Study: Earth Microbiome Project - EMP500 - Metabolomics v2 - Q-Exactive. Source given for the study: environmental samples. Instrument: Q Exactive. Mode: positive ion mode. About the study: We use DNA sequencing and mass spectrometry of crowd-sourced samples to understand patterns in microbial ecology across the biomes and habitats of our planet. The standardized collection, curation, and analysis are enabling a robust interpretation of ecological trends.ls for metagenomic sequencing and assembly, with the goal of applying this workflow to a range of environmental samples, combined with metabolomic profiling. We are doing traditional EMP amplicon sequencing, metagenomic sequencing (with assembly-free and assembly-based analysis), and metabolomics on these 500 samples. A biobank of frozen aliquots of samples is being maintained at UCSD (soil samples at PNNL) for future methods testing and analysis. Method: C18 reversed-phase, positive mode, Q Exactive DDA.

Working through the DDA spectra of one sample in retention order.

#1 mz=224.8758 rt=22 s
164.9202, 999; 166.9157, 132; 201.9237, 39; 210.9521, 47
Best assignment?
Not annotated.

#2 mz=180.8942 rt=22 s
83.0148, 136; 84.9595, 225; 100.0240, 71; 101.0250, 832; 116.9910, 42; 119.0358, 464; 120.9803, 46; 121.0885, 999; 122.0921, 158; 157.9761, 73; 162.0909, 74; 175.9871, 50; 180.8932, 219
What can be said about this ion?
Unassigned.

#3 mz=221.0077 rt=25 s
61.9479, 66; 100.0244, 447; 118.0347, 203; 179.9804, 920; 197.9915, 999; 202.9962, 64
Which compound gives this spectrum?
Unknown.

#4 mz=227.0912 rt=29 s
93.0699, 33; 107.0493, 33; 121.0647, 102 [C8H9O+ loss of C3H6O4]; 131.0492, 52 [C9H7O+ loss of C2H8O4]; 137.0596, 74 [C8H9O2+ loss of C3H6O3]; 149.0596, 154 [C9H9O2+ loss of C2H6O3]; 159.0440, 48 [C10H7O2+ loss of CH8O3]; 167.0701, 999 [C9H11O3+ loss of C2H4O2]; 177.0544, 322 [C10H9O3+ loss of CH6O2]; 209.0807, 69 [C11H13O4+ loss of H2O]; 227.0909, 33 [precursor]
Best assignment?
Likely formula C11H14O5 ([M+H]+, ion C11H15O5+). (p = 0.98)

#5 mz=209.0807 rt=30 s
70.0653, 83; 93.0698, 40; 103.0543, 76 [C8H7+ loss of C3H6O4]; 107.0491, 59 [C7H7O+ loss of C4H6O3]; 121.0647, 193 [C8H9O+ loss of C3H4O3]; 131.0490, 149 [C9H7O+ loss of C2H6O3]; 145.0281, 65 [C9H5O2+ loss of C2H8O2]; 149.0596, 344 [C9H9O2+ loss of C2H4O2]; 159.0441, 147 [C10H7O2+ loss of CH6O2]; 163.0389, 62 [C9H7O3+ loss of C2H6O]; 177.0545, 999 [C10H9O3+ loss of CH4O]; 181.0487, 31; 181.0976, 52; 191.0699, 75 [C11H11O3+ loss of H2O]; 203.9379, 46; 209.0795, 352 [precursor]
Which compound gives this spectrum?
The ion is C11H13O4+. (p = 1.00)

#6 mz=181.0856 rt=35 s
65.0388, 197 [C5H5+ loss of C5H8O3]; 67.0544, 122 [C5H7+ loss of C5H6O3]; 79.0544, 115 [C6H7+ loss of C4H6O3]; 85.0286, 170 [C4H5O2+ loss of C6H8O]; 91.0544, 114 [C7H7+ loss of C3H6O3]; 93.0698, 248 [C7H9+ loss of C3H4O3]; 95.0492, 225 [C6H7O+ loss of C4H6O2]; 99.0440, 394 [C5H7O2+ loss of C5H6O]; 101.0249, 194; 107.0493, 131 [C7H7O+ loss of C3H6O2]; 107.0853, 219 [C8H11+ loss of C2H2O3]; 119.0490, 137 [C8H7O+ loss of C2H6O2]; 121.0650, 388 [C8H9O+ loss of C2H4O2]; 123.0438, 119 [C7H7O2+ loss of C3H6O]; 135.0802, 999 [C9H11O+ loss of CH2O2]; 137.0594, 866 [C8H9O2+ loss of C2H4O]; 138.0662, 123; 139.0753, 212 [C8H11O2+ loss of C2H2O]; 151.0755, 203 [C9H11O2+ loss of CH2O]; 163.0754, 463 [C10H11O2+ loss of H2O]; 171.0650, 345; 181.0856, 697 [precursor]
Best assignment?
Likely formula C10H12O3 ([M+H]+, ion C10H13O3+). (p = 0.72)

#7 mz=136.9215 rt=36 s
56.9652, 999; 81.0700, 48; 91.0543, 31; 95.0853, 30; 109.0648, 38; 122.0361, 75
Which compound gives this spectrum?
No confident match or formula.

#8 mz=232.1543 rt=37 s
51.0777, 53; 60.0811, 129 [C3H10N+ loss of C8H12O4]; 63.0359, 52; 85.0284, 999 [C4H5O2+ loss of C7H17NO2]; 148.8112, 56; 173.0809, 214 [C8H13O4+ loss of C3H9N]; 232.1542, 315 [precursor]
Which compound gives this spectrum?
CAR 4:0, C11H21NO4, [M+H]+; acylcarnitine by its class-specific fragments.

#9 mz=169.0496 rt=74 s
76.9587, 40; 97.9080, 41; 99.0145, 46; 109.0285, 158 [C6H5O2+ loss of C2H4O2]; 109.0649, 71; 111.0079, 62 [C5H3O3+ loss of C3H6O]; 111.0442, 167 [C6H7O2+ loss of C2H2O2]; 123.0800, 102; 126.0312, 145 [C6H6O3+•]; 141.0546, 999 [C7H9O3+ loss of CO]; 151.0746, 55; 163.2032, 44; 169.0496, 498 [precursor]
Which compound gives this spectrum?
Likely formula C8H8O4 ([M+H]+, ion C8H9O4+). (p = 0.81).
Possible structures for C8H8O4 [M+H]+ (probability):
- 2,6-Dimethoxyquinone, COC1=CC(=O)C=C(OC)C1=O, p=0.30
- 2,5-Dimethoxy-1,4-benzoquinone, COC1=CC(=O)C(OC)=CC1=O, p=0.17
- 4,5-dimethoxycyclohexa-3,5-diene-1,2-dione, COC1=CC(=O)C(=O)C=C1OC, p=0.09
- 3,5-dimethoxycyclohexa-3,5-diene-1,2-dione, COC1=CC(=O)C(=O)C(OC)=C1, p=0.05
- none of these, p=0.39

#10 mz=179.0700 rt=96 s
55.0183, 43 [C3H3O+ loss of C7H8O2]; 91.0542, 78 [C7H7+ loss of C3H4O3]; 98.8789, 47; 105.0701, 74 [C8H9+ loss of C2H2O3]; 119.0491, 370 [C8H7O+ loss of C2H4O2]; 147.0440, 999 [C9H7O2+ loss of CH4O]; 161.0594, 63 [C10H9O2+ loss of H2O]; 161.0963, 57; 179.0691, 201 [precursor]
Which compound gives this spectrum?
The ion is C10H11O3+. (p = 1.00).
Possible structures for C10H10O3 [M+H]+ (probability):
- Methyl 4-hydroxycinnamate, COC(=O)C=Cc1ccc(O)cc1, p=0.30
- Coniferyl aldehyde, COc1cc(C=CC=O)ccc1O, p=0.12
- none of these, p=0.58

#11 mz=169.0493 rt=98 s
81.0337, 74 [C5H5O+ loss of C3H4O3]; 109.0284, 338 [C6H5O2+ loss of C2H4O2]; 111.0074, 41 [C5H3O3+ loss of C3H6O]; 111.0440, 46 [C6H7O2+ loss of C2H2O2]; 126.0311, 203 [C6H6O3+•]; 141.0545, 999 [C7H9O3+ loss of CO]; 154.0265, 31; 169.0494, 480 [precursor]
What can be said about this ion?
The ion is C8H9O4+. (p = 1.00)

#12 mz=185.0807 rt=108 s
84.9598, 61; 93.8891, 59; 110.0364, 71; 125.0597, 594 [C7H9O2+ loss of C2H4O2]; 153.0542, 999 [C8H9O3+ loss of CH4O]; 154.0626, 297 [C8H10O3+•]; 154.0977, 75; 170.0569, 83; 185.0807, 314 [precursor]
Best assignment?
[M+H]+ of 3,4,5-Trimethoxyphenol (C9H12O4); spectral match. COc1cc(O)cc(OC)c1OC. (Benzenoids / Phenols)

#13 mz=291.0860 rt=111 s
123.0439, 537 [C7H7O2+ loss of C8H8O4]; 139.0388, 999 [C7H7O3+ loss of C8H8O3]; 147.0439, 213 [C9H7O2+ loss of C6H8O4]; 161.0595, 46 [C10H9O2+ loss of C5H6O4]; 165.0546, 183 [C9H9O3+ loss of C6H6O3]; 207.0651, 112 [C11H11O4+ loss of C4H4O2]; 291.0861, 41 [precursor]
Annotation?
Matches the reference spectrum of epicatechin. Formula C15H14O6, ion [M+H]+, structure Oc1cc(O)c2c(c1)OC(c1ccc(O)c(O)c1)C(O)C2. Ambiguous: 3`,4,4`,5,7-Pentahydroxyflavan (Oc1cc(O)c2c(c1)OC(c1ccc(O)c(O)c1)CC2O) fits too. Belongs to Phenylpropanoids and polyketides > Flavonoids.

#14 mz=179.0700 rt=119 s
91.0543, 51 [C7H7+ loss of C3H4O3]; 119.0491, 430 [C8H7O+ loss of C2H4O2]; 147.0439, 999 [C9H7O2+ loss of CH4O]; 179.0705, 110 [precursor]
Which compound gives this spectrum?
The ion is C10H11O3+. Class: Cinnamic acids and derivatives. (p = 1.00)

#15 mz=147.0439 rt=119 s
91.0542, 284 [C7H7+ loss of C2O2]; 97.0070, 31; 102.9894, 42; 105.0697, 53; 119.0491, 580 [C8H7O+ loss of CO]; 119.0854, 99; 122.0190, 39; 123.9645, 76; 124.0148, 413; 142.0250, 37; 147.0439, 999 [precursor]
What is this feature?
The ion is C9H7O2+. Possibly formed in the source. (p = 1.00)

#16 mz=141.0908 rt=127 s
55.0184, 78 [C3H3O+ loss of C5H10O]; 56.9427, 37; 71.0495, 35; 72.9374, 177; 75.0997, 30; 81.0336, 39; 81.0699, 91 [C6H9+ loss of C2H4O2]; 85.0284, 47 [C4H5O2+ loss of C4H8]; 85.0760, 37; 90.9476, 80; 95.0491, 74 [C6H7O+ loss of C2H6O]; 95.0854, 110 [C7H11+ loss of CH2O2]; 97.0647, 999 [C6H9O+ loss of C2H4O]; 100.0246, 33; 112.0867, 72; 113.9636, 370; 116.9658, 65; 117.9660, 118; 118.9677, 35; 131.9736, 199; 141.0910, 114 [precursor]
Identity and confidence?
The ion is C8H13O2+. (p = 1.00).
Possible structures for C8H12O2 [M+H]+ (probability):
- ethenyl hex-2-enoate, C=COC(=O)C=CCCC, p=0.23
- 6-ethenoxyhex-1-en-3-one, C=COCCCC(=O)C=C, p=0.07
- CCCC=CC(=O)CC=O (in silico), p=0.05
- 5-oxooct-6-enal, CC=CC(=O)CCCC=O, p=0.04
- ethenyl 4-methylpent-2-enoate, C=COC(=O)C=CC(C)C, p=0.04
- none of these, p=0.57

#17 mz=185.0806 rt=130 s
110.0362, 54; 125.0596, 487 [C7H9O2+ loss of C2H4O2]; 139.0387, 32 [C7H7O3+ loss of C2H6O]; 153.0545, 999 [C8H9O3+ loss of CH4O]; 154.0623, 286 [C8H10O3+•]; 170.0575, 49; 185.0807, 315 [precursor]
Annotation?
Level 2: 3,4,5-Trimethoxyphenol | C9H12O4 | [M+H]+ | COc1cc(O)cc(OC)c1OC. Compound class: Benzenoids > Phenols.

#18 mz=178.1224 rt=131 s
56.9651, 97; 58.0655, 258 [C3H8N+ loss of C8H8O]; 91.0541, 163 [C7H7+ loss of C4H9NO]; 100.8509, 46; 119.0491, 551 [C8H7O+ loss of C3H9N]; 151.0396, 53; 163.0394, 61; 172.9525, 74; 178.1222, 999 [precursor]
What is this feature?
The ion is C11H16NO+. (p = 1.00).
Possible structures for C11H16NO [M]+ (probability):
- (3-formylphenyl)methyl-trimethylazanium, C[N+](C)(C)Cc1cccc(C=O)c1, p=0.34
- (2-formylphenyl)methyl-trimethylazanium, C[N+](C)(C)Cc1ccccc1C=O, p=0.27
- trimethyl(phenacyl)azanium, C[N+](C)(C)CC(=O)c1ccccc1, p=0.16
- (4-formylphenyl)methyl-trimethylazanium, C[N+](C)(C)Cc1ccc(C=O)cc1, p=0.04
- none of these, p=0.19

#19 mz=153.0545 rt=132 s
70.9422, 98; 79.0544, 141 [C6H7+ loss of C2H2O3]; 81.0702, 103 [C6H9+ loss of C2O3]; 83.0490, 71 [C5H7O+ loss of C3H2O2]; 88.9525, 92; 91.0541, 68 [C7H7+ loss of CH2O3]; 93.0697, 172; 95.0124, 108 [C5H3O2+ loss of C3H6O]; 95.0490, 957 [C6H7O+ loss of C2H2O2]; 107.0483, 74 [C7H7O+ loss of CH2O2]; 107.0855, 344; 107.0919, 63; 110.0359, 322 [C6H6O2+•]; 111.0440, 149 [C6H7O2+ loss of C2H2O]; 111.0805, 177; 111.9681, 215; 125.0596, 999 [C7H9O2+ loss of CO]; 129.9788, 194; 135.0804, 351; 139.1208, 64; 153.0544, 477 [precursor]
Which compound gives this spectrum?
The ion is C8H9O3+. Possibly formed in the source. (p = 1.00)

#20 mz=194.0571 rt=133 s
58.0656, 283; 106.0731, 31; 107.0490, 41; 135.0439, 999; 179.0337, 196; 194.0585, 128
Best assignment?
Unassigned.

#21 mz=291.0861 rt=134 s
62.0358, 40; 99.9515, 49; 101.8812, 52; 108.9348, 46; 111.0886, 44; 123.0438, 617 [C7H7O2+ loss of C8H8O4]; 139.0388, 999 [C7H7O3+ loss of C8H8O3]; 147.0439, 216 [C9H7O2+ loss of C6H8O4]; 159.8309, 48; 161.0603, 61 [C10H9O2+ loss of C5H6O4]; 165.0546, 236 [C9H9O3+ loss of C6H6O3]; 179.0691, 50; 205.0748, 75; 207.0649, 120 [C11H11O4+ loss of C4H4O2]; 260.8790, 53; 266.3313, 50; 291.0873, 107 [precursor]
What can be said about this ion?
Level 2: epicatechin | C15H14O6 | [M+H]+ | Oc1cc(O)c2c(c1)OC(c1ccc(O)c(O)c1)C(O)C2 Could also be 3`,4,4`,5,7-Pentahydroxyflavan (Oc1cc(O)c2c(c1)OC(c1ccc(O)c(O)c1)CC2O). Compound class: Phenylpropanoids and polyketides / Flavonoids.

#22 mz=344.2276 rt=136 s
89.0597, 999 [C4H9O2+ from *CCOCCO]; 107.0702, 33; 133.0858, 580 [C6H13O3+ from *CCOCCOCCO]; 177.1121, 159 [C8H17O4+ from *CCOCCOCCOCCO]; 283.1747, 34; 327.2009, 246 [C14H31O8+ loss of NH3]
What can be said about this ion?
[M+NH4]+ of C14H30O8: heptaethylene glycol, OCCOCCOCCOCCOCCOCCOCCO. Class: Organooxygen compounds. (p = 0.96).
Possible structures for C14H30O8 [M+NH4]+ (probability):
- heptaethylene glycol, OCCOCCOCCOCCOCCOCCOCCO, p=0.96
- none of these, p=0.04

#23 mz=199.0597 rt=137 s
74.0965, 62; 95.0489, 253 [C6H7O+ loss of C3H4O4]; 118.0313, 43; 123.0437, 162 [C7H7O2+ loss of C2H4O3]; 131.0670, 43; 140.0466, 999 [C7H8O3+•]; 142.0127, 45; 155.0704, 163 [C8H11O3+ loss of CO2]; 162.9777, 47; 181.0498, 72 [C9H9O4+ loss of H2O]
Annotation?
Level 2: Syringic acid | C9H10O5 | [M+H]+ | COc1cc(C(=O)O)cc(OC)c1O. Belongs to Benzene and substituted derivatives.

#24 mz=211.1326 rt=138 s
71.0493, 115 [C4H7O+ loss of C8H12O2]; 95.0490, 250 [C6H7O+ loss of C6H12O2]; 95.0857, 45 [C7H11+ loss of C5H8O3]; 99.0440, 999 [C5H7O2+ loss of C7H12O]; 109.0649, 205 [C7H9O+ loss of C5H10O2]; 111.0808, 79 [C7H11O+ loss of C5H8O2]; 115.9742, 32; 133.1017, 53 [C10H13+ loss of C2H6O3]; 135.0798, 71 [C9H11O+ loss of C3H8O2]; 136.1366, 36; 150.1580, 35; 151.1118, 107 [C10H15O+ loss of C2H4O2]; 153.0912, 75 [C9H13O2+ loss of C3H6O]; 169.1218, 205 [C10H17O2+ loss of C2H2O]; 183.0789, 49; 193.1218, 36; 208.7621, 44
What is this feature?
The ion is C12H19O3+. (p = 1.00)

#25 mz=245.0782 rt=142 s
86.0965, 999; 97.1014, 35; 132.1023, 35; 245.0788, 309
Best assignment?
Unknown.
